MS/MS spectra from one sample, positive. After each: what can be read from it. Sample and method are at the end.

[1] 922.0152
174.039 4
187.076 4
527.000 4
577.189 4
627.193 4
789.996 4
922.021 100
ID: No confident match or formula. Elutes at 52 s.

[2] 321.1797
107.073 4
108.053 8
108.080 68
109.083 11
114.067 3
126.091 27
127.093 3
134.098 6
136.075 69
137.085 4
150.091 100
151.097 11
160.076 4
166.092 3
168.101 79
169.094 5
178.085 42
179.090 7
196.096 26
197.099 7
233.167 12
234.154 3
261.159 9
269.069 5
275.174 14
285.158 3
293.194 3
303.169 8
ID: C17H25N2O4+; most likely C17H24N2O4 as [M+H]+. No structure assigned. Elutes at 227 s.
Peak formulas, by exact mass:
108.080 = C7H10N+
126.091 = C7H12NO+
136.075 = C8H10NO+
150.091 = C9H12NO+
160.076 = C10H10NO+
168.101 = C9H14NO2+
178.085 = C10H12NO2+
196.096 = C10H14NO3+
261.159 = C15H21N2O2+ (loss of C2H4O2)
275.174 = C16H23N2O2+ (loss of CH2O2)
303.169 = C17H23N2O3+ (loss of H2O)

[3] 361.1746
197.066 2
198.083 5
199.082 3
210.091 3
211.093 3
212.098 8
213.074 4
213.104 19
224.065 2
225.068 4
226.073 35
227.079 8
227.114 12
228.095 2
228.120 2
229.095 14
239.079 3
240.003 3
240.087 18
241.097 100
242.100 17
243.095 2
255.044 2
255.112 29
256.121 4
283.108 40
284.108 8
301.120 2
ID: C19H25N2O5+; most likely C19H24N2O5 as [M+H]+. No structure assigned. Elutes at 251 s.
Peak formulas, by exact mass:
213.104 = C13H13N2O+
240.087 = C11H14NO5+
241.097 = C14H13N2O2+
255.112 = C15H15N2O2+
283.108 = C16H15N2O3+ (loss of C3H10O2)

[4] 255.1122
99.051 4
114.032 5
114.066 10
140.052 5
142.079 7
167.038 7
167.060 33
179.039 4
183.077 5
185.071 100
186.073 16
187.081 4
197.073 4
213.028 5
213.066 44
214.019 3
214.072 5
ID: C15H15N2O2+; most likely C15H14N2O2 as [M+H]+. No structure assigned. Elutes at 251 s.
Peak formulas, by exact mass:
167.060 = C11H7N2+ (loss of C4H8O2)
185.071 = C11H9N2O+ (loss of C4H6O)
213.066 = C12H9N2O2+ (loss of C3H6)
Chance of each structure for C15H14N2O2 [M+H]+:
propyl 9H-pyrido[3,4-b]indole-3-carboxylate, CCCOC(=O)c1cc2c(cn1)[nH]c1ccccc12 30%
propan-2-yl 9H-pyrido[3,4-b]indole-3-carboxylate, CC(C)OC(=O)c1cc2c(cn1)[nH]c1ccccc12 17%
propyl 9H-pyrido[3,4-b]indole-4-carboxylate, CCCOC(=O)c1cncc2[nH]c3ccccc3c12 4%
propyl 9H-pyrido[3,4-b]indole-1-carboxylate, CCCOC(=O)c1nccc2c1[nH]c1ccccc12 3%
not listed 46%

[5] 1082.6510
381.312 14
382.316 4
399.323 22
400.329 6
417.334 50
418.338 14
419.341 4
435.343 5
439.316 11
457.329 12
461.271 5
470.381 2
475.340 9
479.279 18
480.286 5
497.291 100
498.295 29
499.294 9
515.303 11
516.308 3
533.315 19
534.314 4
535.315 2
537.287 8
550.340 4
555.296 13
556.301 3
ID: Composition C54H100NO16S2+; not identified further. Another ion of the same compound would help confirm this. Elutes at 264 s.
Peak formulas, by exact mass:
381.312 = C27H41O+
399.323 = C27H43O2+
417.334 = C27H45O3+
435.343 = C27H47O4+
457.329 = C29H45O4+

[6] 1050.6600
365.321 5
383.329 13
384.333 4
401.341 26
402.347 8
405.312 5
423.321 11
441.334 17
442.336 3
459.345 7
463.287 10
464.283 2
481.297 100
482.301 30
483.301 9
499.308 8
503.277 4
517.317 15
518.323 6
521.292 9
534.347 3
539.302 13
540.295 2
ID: C54H100NO14S2+; most likely C27H48O7S as [2M+NH4]+. No structure assigned. Class: Steroids and steroid derivatives. Another ion of the same compound would help confirm this. Elutes at 317 s.
Peak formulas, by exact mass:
383.329 = C27H43O+
401.341 = C27H45O2+
405.312 = C29H41O+
441.334 = C29H45O3+
459.345 = C29H47O4+

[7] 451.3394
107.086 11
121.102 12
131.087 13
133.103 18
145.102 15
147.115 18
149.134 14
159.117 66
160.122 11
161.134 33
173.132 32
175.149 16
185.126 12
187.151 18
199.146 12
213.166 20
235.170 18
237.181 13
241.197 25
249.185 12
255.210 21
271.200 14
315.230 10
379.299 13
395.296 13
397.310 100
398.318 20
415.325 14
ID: C27H47O5+; most likely C27H46O5 as [M+H]+. No structure assigned. Class: Steroids and steroid derivatives. Elutes at 337 s.
Peak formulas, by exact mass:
107.086 = C8H11+
121.102 = C9H13+
145.102 = C11H13+
159.117 = C12H15+
161.134 = C12H17+
173.132 = C13H17+
175.149 = C13H19+
235.170 = C15H23O2+
241.197 = C18H25+
249.185 = C16H25O2+
379.299 = C27H39O+ (loss of H8O4)
397.310 = C27H41O2+ (loss of 3 H2O)
Chance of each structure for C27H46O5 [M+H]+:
CC(CCCC(C)C1CCC2C3C(O)C(O)C4CC(O)CCC4(C)C3CCC12C)C(=O)O 20%
1beta,3alpha,7alpha-trihydroxy-5beta-cholestan-26-oic acid, CC(CCCC(C)C1CCC2C3C(O)CC4CC(O)CC(O)C4(C)C3CCC12C)C(=O)O 18%
not listed 62%

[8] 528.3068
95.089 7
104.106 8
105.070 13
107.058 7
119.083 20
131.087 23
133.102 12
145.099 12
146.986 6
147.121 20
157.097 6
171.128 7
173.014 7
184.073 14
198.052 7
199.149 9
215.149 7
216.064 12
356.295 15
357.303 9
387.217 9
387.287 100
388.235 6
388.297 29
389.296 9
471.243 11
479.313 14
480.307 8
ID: Composition C27H47NO7P+; not identified further. Elutes at 352 s.
Peak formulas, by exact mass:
104.106 = C5H14NO+
105.070 = C8H9+
131.087 = C10H11+
133.102 = C10H13+
184.073 = C5H15NO4P+
198.052 = C5H13NO5P+
199.149 = C15H19+
356.295 = C24H38NO+
387.287 = C25H39O3+
388.297 = C21H43NO3P+

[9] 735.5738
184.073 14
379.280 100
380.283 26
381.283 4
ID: Composition C42H80NaO8+; not identified further. Elutes at 436 s.
Peak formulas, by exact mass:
379.280 = C21H40NaO4+

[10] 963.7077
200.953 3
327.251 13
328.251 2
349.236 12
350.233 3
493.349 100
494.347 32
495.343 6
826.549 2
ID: Composition C54H100NaO12+; not identified further. Class: Glycerolipids. Elutes at 517 s.

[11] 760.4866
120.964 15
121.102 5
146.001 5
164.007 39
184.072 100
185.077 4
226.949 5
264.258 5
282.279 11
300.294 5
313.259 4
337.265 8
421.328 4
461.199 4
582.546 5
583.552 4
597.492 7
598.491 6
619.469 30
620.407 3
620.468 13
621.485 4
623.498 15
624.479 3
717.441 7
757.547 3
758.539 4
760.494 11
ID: Composition C41H72NNaO8P+; not identified further. Class: Glycerophospholipids. Elutes at 523 s.
Peak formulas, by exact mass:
121.102 = C9H13+
146.001 = C4H5NO3P+
164.007 = C2H8NNaO4P+
282.279 = C18H36NO+
619.469 = C39H64NaO4+
717.441 = C39H67NaO8P+ (loss of C2H5N)
760.494 = C41H72NNaO8P+ precursor

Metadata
Source given for the study: animalia
MS platform: maXis
Preparation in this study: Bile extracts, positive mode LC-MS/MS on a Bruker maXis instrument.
Method: positive mode LC-MS/MS, maXis
Material: bile
Project: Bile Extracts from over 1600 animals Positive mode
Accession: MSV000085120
